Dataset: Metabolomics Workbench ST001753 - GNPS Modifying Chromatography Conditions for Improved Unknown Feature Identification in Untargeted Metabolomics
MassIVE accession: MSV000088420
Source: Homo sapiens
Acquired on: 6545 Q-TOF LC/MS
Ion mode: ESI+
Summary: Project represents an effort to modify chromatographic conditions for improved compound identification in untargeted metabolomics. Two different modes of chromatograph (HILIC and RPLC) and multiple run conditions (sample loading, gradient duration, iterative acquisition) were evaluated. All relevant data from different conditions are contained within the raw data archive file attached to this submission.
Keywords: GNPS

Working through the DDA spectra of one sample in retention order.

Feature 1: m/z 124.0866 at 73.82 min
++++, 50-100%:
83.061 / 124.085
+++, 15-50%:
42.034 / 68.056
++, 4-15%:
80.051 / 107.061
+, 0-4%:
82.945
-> Composition C6H10N3+; not identified further.

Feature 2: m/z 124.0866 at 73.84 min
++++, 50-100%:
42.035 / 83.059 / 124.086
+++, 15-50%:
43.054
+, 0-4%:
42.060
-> Composition C6H10N3+; not identified further.

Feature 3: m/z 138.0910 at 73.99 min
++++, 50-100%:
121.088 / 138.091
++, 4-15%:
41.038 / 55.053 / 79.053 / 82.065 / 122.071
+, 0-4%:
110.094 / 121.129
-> Composition C8H12NO+; not identified further.
Possible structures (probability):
- 1-hydroxy-3,4,5-trimethylpyridin-1-ium, Cc1c[n+](O)cc(C)c1C as [M]+: 12%
- 2,4,6-Trimethylpyridine 1-oxide, Cc1cc(C)[n+]([O-])c(C)c1 as [M+H]+: 10%
- 1-hydroxy-2,4,5-trimethylpyridin-1-ium, Cc1cc(C)[n+](O)cc1C as [M]+: 7%
- 1-hydroxy-2,3,6-trimethylpyridin-1-ium, Cc1ccc(C)[n+](O)c1C as [M]+: 7%
- none of these: 64%

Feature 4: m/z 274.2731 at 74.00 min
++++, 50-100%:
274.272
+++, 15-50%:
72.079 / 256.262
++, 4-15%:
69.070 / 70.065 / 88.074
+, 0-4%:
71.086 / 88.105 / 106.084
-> Composition C16H36NO2+; not identified further.
Possible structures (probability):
- Palmitic acid, CCCCCCCCCCCCCCCC(=O)O as [M+NH4]+: 30%
- Lauryldiethanolamine, CCCCCCCCCCCCN(CCO)CCO as [M+H]+: 7%
- none of these: 63%

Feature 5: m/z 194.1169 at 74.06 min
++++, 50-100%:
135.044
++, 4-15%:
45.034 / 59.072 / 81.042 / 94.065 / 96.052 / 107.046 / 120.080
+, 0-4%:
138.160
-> Likely formula C11H15NO2 ([M+H]+, ion C11H16NO2+).
Possible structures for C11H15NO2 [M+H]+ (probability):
- 1,3-Benzodioxolylbutanamine, CCC(N)Cc1ccc2c(c1)OCO2: 7%
- CNC(C)Cc1cccc(C(=O)O)c1 (in silico): 5%
- none of these: 88%

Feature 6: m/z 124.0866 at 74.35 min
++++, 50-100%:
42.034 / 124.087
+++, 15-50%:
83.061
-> Composition C6H10N3+; not identified further.

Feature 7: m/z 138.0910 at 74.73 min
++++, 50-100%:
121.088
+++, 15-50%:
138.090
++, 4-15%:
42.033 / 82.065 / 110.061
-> Likely formula C8H11NO ([M+H]+, ion C8H12NO+).
Possible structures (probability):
- C=C1C=C[N+]2([O-])CCCC12 as [M+H]+ (in silico): 10%
- 2-ethyl-1-hydroxy-4-methylpyridin-1-ium, CCc1cc(C)cc[n+]1O as [M]+: 8%
- none of these: 82%

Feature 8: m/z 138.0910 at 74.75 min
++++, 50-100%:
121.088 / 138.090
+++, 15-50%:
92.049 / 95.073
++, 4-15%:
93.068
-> Likely formula C8H11NO ([M+H]+, ion C8H12NO+).
Possible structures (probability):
- CC1=CCC(C=NO)=CC1 as [M+H]+: 37%
- 3-ethyl-1-hydroxy-5-methylpyridin-1-ium, CCc1cc(C)c[n+](O)c1 as [M]+: 4%
- none of these: 59%

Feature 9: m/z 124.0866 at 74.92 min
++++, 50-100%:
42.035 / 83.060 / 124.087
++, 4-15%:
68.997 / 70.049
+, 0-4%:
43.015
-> Composition C6H10N3+; not identified further. Likely class: Organonitrogen compounds.

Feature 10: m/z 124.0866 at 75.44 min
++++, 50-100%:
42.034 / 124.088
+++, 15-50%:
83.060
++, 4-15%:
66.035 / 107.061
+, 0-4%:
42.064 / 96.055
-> Likely formula C6H9N3 ([M+H]+, ion C6H10N3+).
Possible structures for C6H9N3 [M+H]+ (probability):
- 2,4,6-trimethyl-1,3,5-triazine, Cc1nc(C)nc(C)n1: 11%
- Cyanomethine, Cc1cc(N)nc(C)n1: 9%
- 2,5-dimethylpyrimidin-4-amine, Cc1ncc(C)c(N)n1: 3%
- none of these: 77%

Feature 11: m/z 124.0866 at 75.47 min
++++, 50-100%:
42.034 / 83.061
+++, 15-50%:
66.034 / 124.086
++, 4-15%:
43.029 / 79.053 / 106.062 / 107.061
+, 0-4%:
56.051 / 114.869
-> Composition C6H10N3+; not identified further.

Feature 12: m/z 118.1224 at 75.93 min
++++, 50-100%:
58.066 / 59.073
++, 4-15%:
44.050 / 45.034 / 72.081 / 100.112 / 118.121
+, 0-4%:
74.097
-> Composition C6H16NO+; not identified further. Likely class: Organonitrogen compounds.

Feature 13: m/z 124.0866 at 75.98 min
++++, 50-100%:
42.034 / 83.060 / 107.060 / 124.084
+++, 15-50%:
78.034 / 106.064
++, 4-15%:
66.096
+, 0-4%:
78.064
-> Not annotated.

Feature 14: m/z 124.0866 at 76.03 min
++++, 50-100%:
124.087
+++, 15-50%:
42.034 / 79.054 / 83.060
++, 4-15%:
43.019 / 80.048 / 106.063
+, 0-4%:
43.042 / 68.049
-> Composition C6H10N3+; not identified further.

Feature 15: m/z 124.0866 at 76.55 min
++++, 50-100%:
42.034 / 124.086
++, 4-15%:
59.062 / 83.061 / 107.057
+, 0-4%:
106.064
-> Likely formula C6H9N3 ([M+H]+, ion C6H10N3+).
Possible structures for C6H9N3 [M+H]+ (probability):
- 2,4,6-trimethyl-1,3,5-triazine, Cc1nc(C)nc(C)n1: 11%
- Cyanomethine, Cc1cc(N)nc(C)n1: 9%
- 2,5-dimethylpyrimidin-4-amine, Cc1ncc(C)c(N)n1: 3%
- none of these: 77%

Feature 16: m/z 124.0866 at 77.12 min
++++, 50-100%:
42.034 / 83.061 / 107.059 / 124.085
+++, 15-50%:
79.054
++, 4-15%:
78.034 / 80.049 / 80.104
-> Composition C6H10N3+; not identified further.

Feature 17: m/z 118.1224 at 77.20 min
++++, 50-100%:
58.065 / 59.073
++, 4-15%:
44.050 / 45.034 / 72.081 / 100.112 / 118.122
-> Composition C6H16NO+; not identified further. Likely class: Organonitrogen compounds.

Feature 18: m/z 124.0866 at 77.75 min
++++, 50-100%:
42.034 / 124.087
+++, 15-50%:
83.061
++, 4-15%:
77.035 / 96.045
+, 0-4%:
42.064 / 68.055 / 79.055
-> Composition C6H10N3+; not identified further.

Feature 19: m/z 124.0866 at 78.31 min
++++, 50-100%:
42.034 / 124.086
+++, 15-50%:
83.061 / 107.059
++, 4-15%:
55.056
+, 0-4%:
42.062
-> Composition C6H10N3+; not identified further.

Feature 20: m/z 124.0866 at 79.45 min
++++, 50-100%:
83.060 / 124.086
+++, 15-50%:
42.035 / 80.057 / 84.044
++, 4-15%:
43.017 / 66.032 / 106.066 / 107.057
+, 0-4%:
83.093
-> Composition C6H10N3+; not identified further. Likely class: Organonitrogen compounds.
